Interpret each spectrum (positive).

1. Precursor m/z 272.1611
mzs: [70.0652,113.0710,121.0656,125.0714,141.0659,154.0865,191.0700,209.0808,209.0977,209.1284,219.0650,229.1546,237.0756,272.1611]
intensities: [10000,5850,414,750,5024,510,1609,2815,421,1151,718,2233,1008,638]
ion: ["C4H8N+","C5H9N2O+","C8H9O+","C6H9N2O+","C6H9N2O2+","C8H12NO2+",null,null,null,"C11H17N2O2+ (loss of CH5NO2)",null,"C11H21N2O3+ (loss of HNCO)",null,"C12H22N3O4+ precursor"]
Interpretation: Ion C12H22N3O4+, likely [M+H]+ of C12H21N3O4; structure open. Class: Carboxylic acids and derivatives. Estimated probability 0.98. Elutes at 3.9 min.
Candidates for C12H21N3O4 [M+H]+, with the chance of each: CCC(C)C(NC(=O)C1CCCN1C(N)=O)C(=O)O (in silico) 15%; something else 85%

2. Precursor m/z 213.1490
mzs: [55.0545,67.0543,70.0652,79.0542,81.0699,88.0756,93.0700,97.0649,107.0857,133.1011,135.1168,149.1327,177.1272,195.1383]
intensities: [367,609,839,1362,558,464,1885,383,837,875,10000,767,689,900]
ion: [null,"C5H7+",null,"C6H7+","C6H9+",null,"C7H9+",null,"C8H11+","C10H13+ (loss of C2H8O3)","C10H15+ (loss of C2H6O3)","C11H17+ (loss of CH2O2 + H2O)","C12H17O+ (loss of 2 H2O)","C12H19O2+ (loss of H2O)"]
Interpretation: Ion formula C12H21O3+; adduct and structure open. Estimated probability 1.00. Elutes at 4.0 min.

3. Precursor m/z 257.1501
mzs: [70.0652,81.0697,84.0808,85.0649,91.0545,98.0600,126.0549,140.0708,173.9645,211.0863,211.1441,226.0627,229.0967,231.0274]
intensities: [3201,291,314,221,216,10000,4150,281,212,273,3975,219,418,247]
ion: ["C4H8N+",null,null,null,null,"C5H8NO+","C6H8NO2+",null,null,null,"C11H19N2O2+ (loss of CH2O2)",null,null,null]
Interpretation: Ion C12H21N2O4+, likely [M+H]+ of C12H20N2O4; structure open. Class: Carboxylic acids and derivatives. Estimated probability 0.90. Elutes at 4.0 min.
Candidates for C12H20N2O4 [M+H]+, with the chance of each: CCC(C)C(NC(=O)CN1CCCC1=O)C(=O)O 16%; CCC(C)C(NC(=O)C1CCCN1C=O)C(=O)O (in silico) 12%; something else 72%

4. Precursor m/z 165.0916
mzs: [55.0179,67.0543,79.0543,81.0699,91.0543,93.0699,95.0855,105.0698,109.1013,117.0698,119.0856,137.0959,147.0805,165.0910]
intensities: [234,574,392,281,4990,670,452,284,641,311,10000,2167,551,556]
ion: [null,"C5H7+ (loss of C5H6O2)",null,null,"C7H7+ (loss of C3H6O2)","C7H9+ (loss of C3H4O2)","C7H11+ (loss of C3H2O2)",null,"C8H13+ (loss of C2O2)",null,"C9H11+ (loss of CH2O2)","C9H13O+ (loss of CO)","C10H11O+ (loss of H2O)","C10H13O2+ precursor"]
Interpretation: Ion formula C10H13O2+; adduct and structure open. Estimated probability 1.00. Elutes at 4.0 min.

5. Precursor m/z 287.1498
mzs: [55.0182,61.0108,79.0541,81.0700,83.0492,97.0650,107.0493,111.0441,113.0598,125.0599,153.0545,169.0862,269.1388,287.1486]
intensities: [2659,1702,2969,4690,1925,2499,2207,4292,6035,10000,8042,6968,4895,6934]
ion: ["C3H3O+",null,"C6H7+","C6H9+","C5H7O+","C6H9O+","C7H7O+","C6H7O2+","C6H9O2+","C7H9O2+","C8H9O3+","C9H13O3+","C14H21O5+ (loss of H2O)","C14H23O6+ precursor"]
Interpretation: Ion formula C14H23O6+; adduct and structure open. Estimated probability 0.98. Elutes at 4.1 min.

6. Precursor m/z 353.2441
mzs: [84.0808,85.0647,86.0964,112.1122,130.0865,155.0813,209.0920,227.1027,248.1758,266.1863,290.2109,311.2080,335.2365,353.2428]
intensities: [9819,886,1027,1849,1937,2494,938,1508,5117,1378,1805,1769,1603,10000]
ion: ["C5H10N+","C5H9O+","C5H12N+","C7H14N+","C6H12NO2+","C7H11N2O2+","C10H13N2O3+","C10H15N2O4+","C16H24O2+•","C16H26O3+•","C18H28NO2+ (loss of CH5NO2)","C17H29NO4+•",null,"C19H33N2O4+ precursor"]
Interpretation: Ion C19H33N2O4+; neutral C19H32N2O4, RDBE 5; structure open. Elutes at 4.2 min.

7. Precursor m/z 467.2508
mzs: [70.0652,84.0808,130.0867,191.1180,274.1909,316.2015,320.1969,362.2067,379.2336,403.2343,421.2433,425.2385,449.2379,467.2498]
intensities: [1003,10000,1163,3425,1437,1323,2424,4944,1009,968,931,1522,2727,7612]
ion: ["C4H8N+","C5H10N+","C6H12NO2+","C11H15N2O+","C16H24N3O+","C18H26N3O2+","C17H26N3O3+","C19H28N3O4+","C19H31N4O4+ (loss of C3H4O3)","C21H31N4O4+ (loss of CH2O2 + H2O)","C21H33N4O5+ (loss of CH2O2)","C20H33N4O6+ (loss of C2H2O)","C22H33N4O6+ (loss of H2O)","C22H35N4O7+ precursor"]
Interpretation: Ion C22H35N4O7+, likely [M+H]+ of C22H34N4O7; structure open. Class: Carboxylic acids and derivatives. Estimated probability 0.94. Elutes at 4.2 min.

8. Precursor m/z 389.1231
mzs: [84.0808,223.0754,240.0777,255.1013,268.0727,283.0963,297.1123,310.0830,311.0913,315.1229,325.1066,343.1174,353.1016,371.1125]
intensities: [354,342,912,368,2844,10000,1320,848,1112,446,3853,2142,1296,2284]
ion: [null,null,null,null,"C16H12O4+•","C17H15O4+","C18H17O4+ (loss of C2H4O4)",null,"C18H15O5+ (loss of C2H6O3)","C18H19O5+ (loss of C2H2O3)","C19H17O5+ (loss of CH2O2 + H2O)","C19H19O6+ (loss of CH2O2)","C20H17O6+ (loss of 2 H2O)","C20H19O7+ (loss of H2O)"]
Interpretation: Ion C20H21O8+, likely [M+H]+ of C20H20O8; structure open. Estimated probability 0.83. Elutes at 4.3 min.

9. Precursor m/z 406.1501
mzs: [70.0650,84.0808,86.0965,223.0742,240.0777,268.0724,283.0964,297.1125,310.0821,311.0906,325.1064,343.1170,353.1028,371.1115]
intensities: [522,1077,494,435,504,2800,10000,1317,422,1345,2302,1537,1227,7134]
ion: [null,null,null,"C15H11O2+",null,"C16H12O4+•","C17H15O4+","C18H17O4+",null,"C18H15O5+ (loss of C2H9NO3)","C19H17O5+ (loss of CH7NO3)","C19H19O6+ (loss of CH5NO2)","C20H17O6+ (loss of 2 H2O + NH3)","C20H19O7+ (loss of H2O + NH3)"]
Interpretation: Ion C20H24NO8+, likely [M+NH4]+ of C20H20O8; structure open. Estimated probability 0.97. Elutes at 4.3 min.

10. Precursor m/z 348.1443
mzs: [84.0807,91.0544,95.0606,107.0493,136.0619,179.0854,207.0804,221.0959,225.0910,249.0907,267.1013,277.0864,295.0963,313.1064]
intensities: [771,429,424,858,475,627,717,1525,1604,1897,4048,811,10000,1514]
ion: [null,"C7H7+",null,"C7H7O+",null,"C14H11+","C15H11O+","C16H13O+","C15H13O2+","C17H13O2+ (loss of CH9NO4)","C17H15O3+ (loss of CH7NO3)","C18H13O3+ (loss of H9NO3)","C18H15O4+ (loss of 2 H2O + NH3)","C18H17O5+ (loss of H2O + NH3)"]
Interpretation: Ion C18H22NO6+, likely [M+NH4]+ of C18H18O6; structure open. Estimated probability 0.97. Elutes at 4.4 min.
Candidates for C18H18O6 [M+NH4]+, with the chance of each: O=C(O)CCc1ccc(O)c(-c2cc(CCC(=O)O)ccc2O)c1 9%; 2,2-bis(3-hydroxyphenyl)hexanedioic acid, O=C(O)CCCC(C(=O)O)(c1cccc(O)c1)c1cccc(O)c1 4%; O=C(O)CCc1cccc(O)c1-c1c(O)cccc1CCC(=O)O (in silico) 3%; something else 84%

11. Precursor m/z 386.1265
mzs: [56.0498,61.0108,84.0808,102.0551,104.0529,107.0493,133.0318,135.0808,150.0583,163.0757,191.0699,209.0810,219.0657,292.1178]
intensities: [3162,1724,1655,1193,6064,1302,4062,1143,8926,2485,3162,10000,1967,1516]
ion: ["C3H6N+","C2H5S+","C5H10N+","C4H8NO2+","C4H10NS+","C7H7O+","C5H9O2S+","C9H11O+","C5H12NO2S+","C10H11O2+","C11H11O3+","C11H13O4+","C12H11O4+","C15H18NO5+ (loss of C2H6O2S)"]
Interpretation: Ion C17H24NO7S+, likely [M+H]+ of C17H23NO7S; structure open. Class: Carboxylic acids and derivatives. Estimated probability 0.95. Elutes at 4.4 min.

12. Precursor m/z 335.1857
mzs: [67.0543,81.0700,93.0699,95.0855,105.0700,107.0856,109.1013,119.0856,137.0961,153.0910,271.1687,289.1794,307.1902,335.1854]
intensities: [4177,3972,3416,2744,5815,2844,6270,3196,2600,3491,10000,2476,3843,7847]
ion: ["C5H7+","C6H9+","C7H9+","C7H11+","C8H9+","C8H11+","C8H13+","C9H11+","C9H13O+","C9H13O2+","C18H23O2+ (loss of CH2O2 + H2O)","C18H25O3+ (loss of CH2O2)","C18H27O4+ (loss of CO)","C19H27O5+ precursor"]
Interpretation: Precursor ion composition C19H27O5+; no structure assigned. Elutes at 4.5 min.

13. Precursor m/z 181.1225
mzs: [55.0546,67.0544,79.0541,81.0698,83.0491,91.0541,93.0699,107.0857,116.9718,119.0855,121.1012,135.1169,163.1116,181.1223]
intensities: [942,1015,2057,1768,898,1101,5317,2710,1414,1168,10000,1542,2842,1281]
ion: ["C4H7+","C5H7+","C6H7+","C6H9+","C5H7O+ (loss of C6H10O)","C7H7+ (loss of C4H10O2)","C7H9+ (loss of C4H8O2)","C8H11+ (loss of C3H6O2)",null,"C9H11+ (loss of C2H6O2)","C9H13+ (loss of C2H4O2)","C10H15+ (loss of CH2O2)","C11H15O+ (loss of H2O)","C11H17O2+ precursor"]
Interpretation: Ion C11H17O2+, likely [M+H]+ of C11H16O2; structure open. Estimated probability 0.87. Elutes at 4.6 min.

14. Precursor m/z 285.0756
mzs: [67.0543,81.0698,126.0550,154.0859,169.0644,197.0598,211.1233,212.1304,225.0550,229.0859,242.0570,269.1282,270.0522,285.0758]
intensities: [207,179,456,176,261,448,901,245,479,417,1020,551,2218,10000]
ion: ["C5H7+",null,null,null,"C12H9O+","C13H9O2+ (loss of C3H4O3)",null,null,"C14H9O3+ (loss of C2H4O2)","C14H13O3+ (loss of C2O2)","C14H10O4+•",null,"C15H10O5+•","C16H13O5+ precursor"]
Interpretation: Ion C16H13O5+, likely [M+H]+ of C16H12O5; structure open. Estimated probability 0.90. Elutes at 4.7 min.

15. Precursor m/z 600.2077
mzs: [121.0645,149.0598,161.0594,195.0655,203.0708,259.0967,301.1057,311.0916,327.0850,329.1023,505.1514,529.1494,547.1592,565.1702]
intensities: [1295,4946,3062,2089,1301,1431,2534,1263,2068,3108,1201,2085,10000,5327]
ion: ["C8H9O+","C9H9O2+","C10H9O2+","C10H11O4+","C12H11O3+","C15H15O4+","C17H17O5+","C18H15O5+","C18H15O6+","C18H17O6+","C28H25O9+ (loss of C2H9NO3)","C30H25O9+ (loss of H9NO3)","C30H27O10+ (loss of 2 H2O + NH3)","C30H29O11+ (loss of H2O + NH3)"]
Interpretation: Ion C30H34NO12+, likely [M+NH4]+ of C30H30O12; structure open. Estimated probability 0.91. Elutes at 4.8 min.

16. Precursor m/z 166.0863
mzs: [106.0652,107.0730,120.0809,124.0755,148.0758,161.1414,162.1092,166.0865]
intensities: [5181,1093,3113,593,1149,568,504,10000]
ion: ["C7H8N+ (loss of C2H4O2)","C7H9N+•","C8H10N+ (loss of CH2O2)","C7H10NO+ (loss of C2H2O)","C9H10NO+ (loss of H2O)",null,null,"C9H12NO2+ precursor"]
Interpretation: Ion formula C9H12NO2+; adduct and structure open. Estimated probability 1.00. Elutes at 4.9 min.

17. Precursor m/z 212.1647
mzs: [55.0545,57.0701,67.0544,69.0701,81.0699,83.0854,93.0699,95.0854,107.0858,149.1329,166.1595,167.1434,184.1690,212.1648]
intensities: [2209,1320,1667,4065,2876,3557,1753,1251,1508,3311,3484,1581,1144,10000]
ion: ["C4H7+","C4H9+","C5H7+","C5H9+","C6H9+","C6H11+","C7H9+","C7H11+","C8H11+","C11H17+ (loss of CH5NO2)","C11H20N+ (loss of CH2O2)","C11H19O+ (loss of CH3NO)",null,"C12H22NO2+ precursor"]
Interpretation: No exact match. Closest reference: Dodecanedioic acid, O=C(O)CCCCCCCCCCC(=O)O ([M+H-H2O]+ 213.1485), shifted by -0.9840 (+HN -O). 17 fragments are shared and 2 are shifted. Ion formula C12H22NO2+. Treat the relationship as a lead only. Elutes at 5.0 min.

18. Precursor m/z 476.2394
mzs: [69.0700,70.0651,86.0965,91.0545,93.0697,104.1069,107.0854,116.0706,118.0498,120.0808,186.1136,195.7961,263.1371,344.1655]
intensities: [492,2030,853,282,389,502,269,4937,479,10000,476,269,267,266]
ion: ["C5H9+","C4H8N+","C5H12N+",null,null,"C5H14NO+",null,"C5H10NO2+","C4H8NO3+","C8H10N+","C9H16NO3+",null,null,null]
Interpretation: Ion formula C24H34N3O7+; adduct and structure open. Class: Carboxylic acids and derivatives. Estimated probability 1.00. Elutes at 5.1 min.

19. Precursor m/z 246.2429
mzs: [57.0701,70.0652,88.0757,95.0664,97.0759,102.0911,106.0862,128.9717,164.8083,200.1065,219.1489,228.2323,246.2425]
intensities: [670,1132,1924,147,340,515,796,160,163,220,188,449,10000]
ion: ["C4H9+",null,null,null,null,null,null,null,null,null,null,"C14H30NO+ (loss of H2O)","C14H32NO2+ precursor"]
Interpretation: Ion formula C14H32NO2+; adduct and structure open. Estimated probability 1.00. Elutes at 5.3 min.

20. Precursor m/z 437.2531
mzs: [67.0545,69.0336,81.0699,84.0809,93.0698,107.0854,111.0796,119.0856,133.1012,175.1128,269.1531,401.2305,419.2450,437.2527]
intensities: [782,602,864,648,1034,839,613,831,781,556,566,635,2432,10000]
ion: ["C5H7+","C4H5O+","C6H9+",null,"C7H9+","C8H11+","C7H11O+","C9H11+","C10H13+","C12H15O+",null,"C24H33O5+ (loss of 2 H2O)","C24H35O6+ (loss of H2O)","C24H37O7+ precursor"]
Interpretation: Formula only (level 4): C24H36O7, [M+H]+. Elutes at 5.4 min.

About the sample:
Sample origin: Mus musculus
Acquired on: Q Exactive
Study design: Fecal metabolomes of mice made hyperglycemic with streptozotocin or given a sham vehicle, then treated with antibiotic. The study asks how hyperglycemia affects gut metabolome resilience to antibiotic treatment.
Strain: C57BL/6J
Material: feces
Method: Q Exactive
Dataset: Hyperglycemic Gut Antibiotic Resilience
Repository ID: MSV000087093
